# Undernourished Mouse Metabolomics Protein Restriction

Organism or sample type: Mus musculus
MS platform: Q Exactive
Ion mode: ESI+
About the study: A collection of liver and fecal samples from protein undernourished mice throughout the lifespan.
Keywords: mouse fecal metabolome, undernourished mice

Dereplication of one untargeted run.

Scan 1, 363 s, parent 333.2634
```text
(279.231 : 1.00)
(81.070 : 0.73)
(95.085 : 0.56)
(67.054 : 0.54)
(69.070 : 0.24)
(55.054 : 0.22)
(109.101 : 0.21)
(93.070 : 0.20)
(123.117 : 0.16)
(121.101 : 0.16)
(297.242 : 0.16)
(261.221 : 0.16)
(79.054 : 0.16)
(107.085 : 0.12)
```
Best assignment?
Level 3: related to the [M+H]+ ion of 13,14-dihydro Prostaglandin F1-alpha, CCCCCC(O)CCC1C(O)CC(O)C1CCCCCCC(=O)O, with -C2H2 (-26.0157 Da). Likely C18H36O5, observed as [M+H]+. Most simply C2H2 fewer, position undetermined. The scaffold is a hypothesis.
Peak formulas, by exact mass: 297.242 C18H33O3+ (2 H2O lost) | 279.231 C18H31O2+ (3 H2O lost) | 261.221 C18H29O+ (H8O4 lost) | 123.117 C9H15+ | 121.101 C9H13+ | 109.101 C8H13+ | 107.085 C8H11+ | 95.085 C7H11+ | 93.070 C7H9+ | 81.070 C6H9+ | 79.054 C6H7+ | 69.070 C5H9+ | 67.054 C5H7+ | 55.054 C4H7+

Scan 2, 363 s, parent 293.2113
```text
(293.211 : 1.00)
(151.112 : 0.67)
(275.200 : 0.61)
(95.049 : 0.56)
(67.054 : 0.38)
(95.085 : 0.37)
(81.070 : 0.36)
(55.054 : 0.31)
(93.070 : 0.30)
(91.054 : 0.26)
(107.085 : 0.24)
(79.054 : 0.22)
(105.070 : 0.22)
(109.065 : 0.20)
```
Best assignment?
The ion is C18H29O3+. Estimated probability 1.00.
Peak formulas, by exact mass: 293.211 precursor | 275.200 C18H27O2+ (H2O lost) | 151.112 C10H15O+ (C8H14O2 lost) | 109.065 C7H9O+ (C11H20O2 lost) | 107.085 C8H11+ (C10H18O3 lost) | 105.070 C8H9+ (C10H20O3 lost) | 95.085 C7H11+ (C11H18O3 lost) | 95.049 C6H7O+ (C12H22O2 lost) | 93.070 C7H9+ | 91.054 C7H7+ | 81.070 C6H9+ | 79.054 C6H7+ | 67.054 C5H7+ | 55.054 C4H7+

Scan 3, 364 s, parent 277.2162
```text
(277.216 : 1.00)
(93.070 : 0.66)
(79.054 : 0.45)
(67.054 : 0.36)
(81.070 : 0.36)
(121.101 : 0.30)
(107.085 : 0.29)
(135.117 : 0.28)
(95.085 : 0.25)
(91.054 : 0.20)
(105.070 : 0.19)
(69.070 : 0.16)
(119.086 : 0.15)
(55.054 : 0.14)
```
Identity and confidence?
The ion is C18H29O2+. Estimated probability 1.00.
Peak formulas, by exact mass: 277.216 precursor | 135.117 C10H15+ (C8H14O2 lost) | 121.101 C9H13+ (C9H16O2 lost) | 119.086 C9H11+ (C9H18O2 lost) | 107.085 C8H11+ (C10H18O2 lost) | 105.070 C8H9+ (C10H20O2 lost) | 95.085 C7H11+ (C11H18O2 lost) | 93.070 C7H9+ (C11H20O2 lost) | 91.054 C7H7+ (C11H22O2 lost) | 81.070 C6H9+ (C12H20O2 lost) | 79.054 C6H7+ (C12H22O2 lost) | 69.070 C5H9+ | 67.054 C5H7+ | 55.054 C4H7+

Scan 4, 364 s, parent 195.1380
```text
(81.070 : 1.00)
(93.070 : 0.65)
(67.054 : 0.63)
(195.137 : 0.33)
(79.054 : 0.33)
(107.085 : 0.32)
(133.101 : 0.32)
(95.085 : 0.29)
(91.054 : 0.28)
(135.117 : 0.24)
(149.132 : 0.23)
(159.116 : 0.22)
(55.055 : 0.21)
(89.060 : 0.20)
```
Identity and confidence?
The ion is C12H19O2+. Estimated probability 1.00.
Peak formulas, by exact mass: 195.137 precursor | 159.116 C12H15+ (2 H2O lost) | 149.132 C11H17+ (CH2O2 lost) | 135.117 C10H15+ (C2H4O2 lost) | 133.101 C10H13+ (C2H6O2 lost) | 107.085 C8H11+ (C4H8O2 lost) | 95.085 C7H11+ (C5H8O2 lost) | 93.070 C7H9+ (C5H10O2 lost) | 91.054 C7H7+ (C5H12O2 lost) | 81.070 C6H9+ (C6H10O2 lost) | 79.054 C6H7+ (C6H12O2 lost) | 67.054 C5H7+ (C7H12O2 lost) | 55.055 C4H7+ (C8H12O2 lost)

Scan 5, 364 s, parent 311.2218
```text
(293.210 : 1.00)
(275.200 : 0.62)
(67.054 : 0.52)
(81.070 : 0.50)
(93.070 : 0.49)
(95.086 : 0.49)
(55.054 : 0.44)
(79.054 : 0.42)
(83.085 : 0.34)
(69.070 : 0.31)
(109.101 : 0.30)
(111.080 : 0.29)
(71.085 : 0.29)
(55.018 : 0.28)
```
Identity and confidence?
The ion is C18H31O4+. Estimated probability 1.00.
Peak formulas, by exact mass: 293.210 C18H29O3+ (H2O lost) | 275.200 C18H27O2+ (2 H2O lost) | 111.080 C7H11O+ | 109.101 C8H13+ | 95.086 C7H11+ | 93.070 C7H9+ | 83.085 C6H11+ | 81.070 C6H9+ | 79.054 C6H7+ | 71.085 C5H11+ | 69.070 C5H9+ | 67.054 C5H7+ | 55.054 C4H7+ | 55.018 C3H3O+

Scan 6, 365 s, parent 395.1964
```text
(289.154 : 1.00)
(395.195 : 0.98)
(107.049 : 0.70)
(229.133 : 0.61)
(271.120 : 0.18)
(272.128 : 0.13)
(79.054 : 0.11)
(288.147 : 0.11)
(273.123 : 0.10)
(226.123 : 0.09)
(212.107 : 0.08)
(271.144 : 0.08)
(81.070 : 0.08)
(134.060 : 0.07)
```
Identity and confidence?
Ion C23H27N2O4+, likely [M+H]+ of C23H26N2O4; structure open. Estimated probability 0.91.
Peak formulas, by exact mass: 395.195 precursor | 289.154 C16H21N2O3+ (C7H6O lost) | 288.147 C16H20N2O3+• | 273.123 C15H17N2O3+ (C8H10O lost) | 272.128 C16H18NO3+ (C7H9NO lost) | 271.144 C16H19N2O2+ (C7H8O2 lost) | 271.120 C16H17NO3+• | 229.133 C14H17N2O+ (C9H10O3 lost) | 226.123 C15H16NO+ (C8H11NO3 lost) | 212.107 C14H14NO+ (C9H13NO3 lost) | 134.060 C8H8NO+ | 107.049 C7H7O+ | 81.070 C6H9+ | 79.054 C6H7+

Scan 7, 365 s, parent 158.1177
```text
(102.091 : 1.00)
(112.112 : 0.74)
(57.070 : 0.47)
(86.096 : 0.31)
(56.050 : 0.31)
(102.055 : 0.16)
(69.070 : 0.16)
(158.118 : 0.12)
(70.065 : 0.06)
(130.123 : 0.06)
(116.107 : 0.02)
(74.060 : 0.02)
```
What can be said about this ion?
Ion C8H16NO2+, likely [M+H]+ of C8H15NO2; structure open. Estimated probability 0.91.
Peak formulas, by exact mass: 158.118 precursor | 130.123 C7H16NO+ (CO lost) | 112.112 C7H14N+ (CH2O2 lost) | 102.091 C5H12NO+ (C3H4O lost) | 102.055 C4H8NO2+ (C4H8 lost) | 86.096 C5H12N+ (C3H4O2 lost) | 70.065 C4H8N+ (C4H8O2 lost) | 69.070 C5H9+ (C3H7NO2 lost) | 57.070 C4H9+ (C4H7NO2 lost) | 56.050 C3H6N+ (C5H10O2 lost)

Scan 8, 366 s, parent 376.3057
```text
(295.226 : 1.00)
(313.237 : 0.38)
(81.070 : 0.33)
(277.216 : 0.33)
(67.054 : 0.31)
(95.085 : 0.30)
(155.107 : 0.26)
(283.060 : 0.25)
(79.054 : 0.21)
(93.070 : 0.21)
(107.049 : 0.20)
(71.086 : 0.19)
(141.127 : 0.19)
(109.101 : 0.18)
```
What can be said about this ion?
Ion C20H42NO5+, likely [M+NH4]+ of C20H38O5; structure open. Estimated probability 0.96.
Peak formulas, by exact mass: 313.237 C18H33O4+ (C2H9NO lost) | 295.226 C18H31O3+ (C2H11NO2 lost) | 277.216 C18H29O2+ (C2H13NO3 lost) | 155.107 C9H15O2+ | 141.127 C9H17O+ | 109.101 C8H13+ | 107.049 C7H7O+ | 95.085 C7H11+ | 93.070 C7H9+ | 81.070 C6H9+ | 79.054 C6H7+ | 71.086 C5H11+ | 67.054 C5H7+
